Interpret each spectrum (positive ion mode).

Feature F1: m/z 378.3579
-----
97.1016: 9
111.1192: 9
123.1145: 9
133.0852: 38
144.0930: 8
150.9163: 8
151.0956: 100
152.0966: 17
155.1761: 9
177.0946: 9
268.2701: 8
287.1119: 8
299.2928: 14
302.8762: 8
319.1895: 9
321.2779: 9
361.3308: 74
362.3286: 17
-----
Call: C21H48NO4+; most likely C21H44O4 as [M+NH4]+. No structure assigned. tR 464 s.
Structure candidates for C21H44O4 [M+NH4]+, most likely first: 23% 2-[2-(2-pentadecoxyethoxy)ethoxy]ethanol, CCCCCCCCCCCCCCCOCCOCCOCCO; 4% CC(C)CCCCCCCCCCCCOCCOCCOCCO (in silico); 73% something else
Assigned peaks: 362.3286: C20H44NO4+ (CH4 lost); 361.3308: C21H45O4+ (NH3 lost); 299.2928: C19H39O2+ (C2H9NO2 lost); 151.0956: C6H15O4+; 123.1145: C9H15+; 97.1016: C7H13+

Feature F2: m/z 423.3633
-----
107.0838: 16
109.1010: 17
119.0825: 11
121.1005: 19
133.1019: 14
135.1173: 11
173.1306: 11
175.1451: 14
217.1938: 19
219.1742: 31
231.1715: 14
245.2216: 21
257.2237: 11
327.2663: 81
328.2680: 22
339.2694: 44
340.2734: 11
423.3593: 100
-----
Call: The ion is C30H47O+. tR 508 s.
Assigned peaks: 423.3593: C30H47O+ precursor; 339.2694: C24H35O+ (C6H12 lost); 327.2663: C23H35O+ (C7H12 lost); 257.2237: C19H29+; 231.1715: C16H23O+; 219.1742: C15H23O+; 217.1938: C16H25+; 175.1451: C13H19+; 173.1306: C13H17+; 135.1173: C10H15+; 133.1019: C10H13+; 121.1005: C9H13+; 109.1010: C8H13+; 107.0838: C8H11+

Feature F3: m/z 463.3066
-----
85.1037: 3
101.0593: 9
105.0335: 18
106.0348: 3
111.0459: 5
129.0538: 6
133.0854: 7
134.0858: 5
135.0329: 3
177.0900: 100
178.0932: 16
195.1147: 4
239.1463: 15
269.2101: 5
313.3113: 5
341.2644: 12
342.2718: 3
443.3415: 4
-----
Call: C27H43O6+; most likely C27H42O6 as [M+H]+. No structure assigned. tR 481 s.
Assigned peaks: 341.2644: C20H37O4+; 269.2101: C16H29O3+; 239.1463: C10H23O6+; 177.0900: C11H13O2+; 129.0538: C6H9O3+; 105.0335: C7H5O+; 101.0593: C5H9O2+

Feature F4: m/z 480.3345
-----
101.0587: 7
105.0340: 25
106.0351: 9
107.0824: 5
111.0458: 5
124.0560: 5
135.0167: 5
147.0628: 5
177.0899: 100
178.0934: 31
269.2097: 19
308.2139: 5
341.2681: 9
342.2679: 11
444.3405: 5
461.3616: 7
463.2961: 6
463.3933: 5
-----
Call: C27H46NO6+; most likely C27H42O6 as [M+NH4]+. No structure assigned. tR 485 s.
Assigned peaks: 341.2681: C20H37O4+; 269.2097: C16H29O3+; 177.0899: C11H13O2+; 147.0628: C6H11O4+; 105.0340: C7H5O+; 101.0587: C5H9O2+

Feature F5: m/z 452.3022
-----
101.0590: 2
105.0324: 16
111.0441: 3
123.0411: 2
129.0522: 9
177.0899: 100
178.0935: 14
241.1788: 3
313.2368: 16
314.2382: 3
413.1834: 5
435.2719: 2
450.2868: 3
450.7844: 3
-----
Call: C25H42NO6+; most likely C25H38O6 as [M+NH4]+. No structure assigned. Likely class: Benzene and substituted derivatives. tR 457 s.
Assigned peaks: 313.2368: C18H33O4+; 177.0899: C11H13O2+; 129.0522: C6H9O3+; 105.0324: C7H5O+

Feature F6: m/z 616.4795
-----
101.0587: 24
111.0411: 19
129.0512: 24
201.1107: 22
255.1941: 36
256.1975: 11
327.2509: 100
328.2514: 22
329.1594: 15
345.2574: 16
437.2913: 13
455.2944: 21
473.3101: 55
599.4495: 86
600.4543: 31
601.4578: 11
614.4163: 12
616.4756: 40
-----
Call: C34H66NO8+; most likely C34H62O8 as [M+NH4]+. No structure assigned. Likely class: Fatty Acyls. tR 538 s.
Assigned peaks: 616.4756: C34H66NO8+ precursor; 599.4495: C34H63O8+ (NH3 lost); 473.3101: C25H45O8+; 329.1594: C16H25O7+; 327.2509: C19H35O4+; 255.1941: C15H27O3+; 201.1107: C10H17O4+; 101.0587: C5H9O2+

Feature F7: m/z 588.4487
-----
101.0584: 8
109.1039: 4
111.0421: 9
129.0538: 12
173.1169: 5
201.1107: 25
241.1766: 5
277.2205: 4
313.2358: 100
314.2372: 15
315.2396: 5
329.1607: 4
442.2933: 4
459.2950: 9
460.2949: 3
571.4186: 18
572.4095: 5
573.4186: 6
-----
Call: C32H62NO8+; most likely C32H58O8 as [M+NH4]+. No structure assigned. Likely class: Fatty Acyls. tR 523 s.
Assigned peaks: 572.4095: C31H58NO8+ (CH4 lost); 571.4186: C32H59O8+ (NH3 lost); 459.2950: C24H43O8+; 313.2358: C18H33O4+; 241.1766: C14H25O3+; 201.1107: C10H17O4+; 173.1169: C9H17O3+; 129.0538: C6H9O3+; 111.0421: C6H7O2+; 101.0584: C5H9O2+

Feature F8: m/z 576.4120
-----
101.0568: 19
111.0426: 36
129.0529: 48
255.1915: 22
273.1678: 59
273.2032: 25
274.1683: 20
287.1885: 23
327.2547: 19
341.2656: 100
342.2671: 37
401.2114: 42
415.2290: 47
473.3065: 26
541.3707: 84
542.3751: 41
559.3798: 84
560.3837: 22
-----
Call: The ion is C30H58NO9+. tR 436 s.
Assigned peaks: 559.3798: C30H55O9+ (NH3 lost); 541.3707: C30H53O8+ (H2O + NH3 lost); 473.3065: C25H45O8+; 341.2656: C20H37O4+; 327.2547: C19H35O4+; 273.2032: C15H29O4+; 273.1678: C14H25O5+; 255.1915: C15H27O3+; 129.0529: C6H9O3+; 111.0426: C6H7O2+

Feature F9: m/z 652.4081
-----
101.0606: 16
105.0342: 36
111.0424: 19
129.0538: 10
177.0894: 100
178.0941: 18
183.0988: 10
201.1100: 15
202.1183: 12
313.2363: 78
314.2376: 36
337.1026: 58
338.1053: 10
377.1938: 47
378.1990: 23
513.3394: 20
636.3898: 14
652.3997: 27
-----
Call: C35H58NO10+; most likely C35H54O10 as [M+NH4]+. No structure assigned. Likely class: Benzene and substituted derivatives. tR 481 s.
Assigned peaks: 652.3997: C35H58NO10+ precursor; 513.3394: C28H49O8+; 377.1938: C21H29O6+; 313.2363: C18H33O4+; 201.1100: C10H17O4+; 183.0988: C10H15O3+; 177.0894: C11H13O2+; 129.0538: C6H9O3+; 111.0424: C6H7O2+; 105.0342: C7H5O+; 101.0606: C5H9O2+

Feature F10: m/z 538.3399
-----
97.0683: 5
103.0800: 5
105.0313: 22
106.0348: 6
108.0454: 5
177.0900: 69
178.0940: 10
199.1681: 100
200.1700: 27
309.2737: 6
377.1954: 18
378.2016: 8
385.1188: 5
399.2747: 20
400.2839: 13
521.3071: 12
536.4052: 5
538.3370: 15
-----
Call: The ion is C29H48NO8+. tR 457 s.
Assigned peaks: 538.3370: C29H48NO8+ precursor; 521.3071: C29H45O8+ (NH3 lost); 400.2839: C25H38NO3+; 377.1954: C21H29O6+; 309.2737: C20H37O2+; 199.1681: C12H23O2+; 177.0900: C11H13O2+; 105.0313: C7H5O+

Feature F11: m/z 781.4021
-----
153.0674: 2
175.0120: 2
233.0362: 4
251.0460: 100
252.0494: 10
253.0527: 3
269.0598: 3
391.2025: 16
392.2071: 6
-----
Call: The ion is C44H63O8P2+. Likely class: Organic phosphoric acids and derivatives. tR 450 s.
Structure candidates for C22H31O4P [2M+H]+, most likely first: 30% Isodecyl diphenyl phosphate, CC(C)CCCCCCCOP(=O)(Oc1ccccc1)Oc1ccccc1; 11% decyl diphenyl phosphate, CCCCCCCCCCOP(=O)(Oc1ccccc1)Oc1ccccc1; 3% diphenyl 2-propylheptyl phosphate, CCCCCC(CCC)COP(=O)(Oc1ccccc1)Oc1ccccc1; 3% 3,7-dimethyloctyl diphenyl phosphate, CC(C)CCCC(C)CCOP(=O)(Oc1ccccc1)Oc1ccccc1; 53% something else

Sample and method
Species: Homo sapiens
Mass spectrometer: maXis
Preparation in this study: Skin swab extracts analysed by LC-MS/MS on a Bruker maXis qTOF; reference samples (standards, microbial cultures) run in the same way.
This injection: material: skin swab
Dataset: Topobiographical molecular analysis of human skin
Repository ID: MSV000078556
